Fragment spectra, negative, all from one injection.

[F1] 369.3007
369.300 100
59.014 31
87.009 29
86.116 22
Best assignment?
Ion formula C22H41O4-; adduct and structure open. RT = 7.6 min Collision energy 30.

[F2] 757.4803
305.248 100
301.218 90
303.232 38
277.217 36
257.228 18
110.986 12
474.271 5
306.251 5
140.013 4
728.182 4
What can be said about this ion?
C44H70O8P-; most likely C44H71O8P as [M-H]-. No structure assigned. Class: Glycerophospholipids. RT = 7.6 min Collision energy 30.
Chance of each structure for C44H71O8P [M-H]-: CCC=CCC=CCC=CCC=CCC=CCCCC(=O)OC(COC(=O)CCCC=CCC=CCC=CCCCCCCCC)COP(=O)(O)OC (in silico) 14% | not listed 86%

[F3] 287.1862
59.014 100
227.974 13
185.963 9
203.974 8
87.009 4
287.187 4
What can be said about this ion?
Ion formula C15H27O5-; adduct and structure open. This ion alone may not settle the call. RT = 7.6 min Collision energy 30.

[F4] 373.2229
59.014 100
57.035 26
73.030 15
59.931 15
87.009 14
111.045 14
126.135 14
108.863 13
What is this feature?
Ion formula C19H33O7-; adduct and structure open. RT = 7.6 min Collision energy 30.

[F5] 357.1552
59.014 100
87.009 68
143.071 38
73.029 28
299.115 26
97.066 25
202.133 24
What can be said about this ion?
Ion formula C17H25O8-; adduct and structure open. RT = 7.6 min Collision energy 30.

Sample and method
Source: Caenorhabditis elegans
MS platform: Thermo Orbitrap ID-X Tribrid
Preparation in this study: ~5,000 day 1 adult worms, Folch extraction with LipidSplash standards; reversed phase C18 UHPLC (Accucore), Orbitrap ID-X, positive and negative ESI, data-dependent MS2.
Material: whole worms (day 1 adults)
Genotype: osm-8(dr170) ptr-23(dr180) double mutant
Time: day 1 adult
Method: negative mode lipidomics, C18
Medium: NGM plates with OP50, 51 mM NaCl
Data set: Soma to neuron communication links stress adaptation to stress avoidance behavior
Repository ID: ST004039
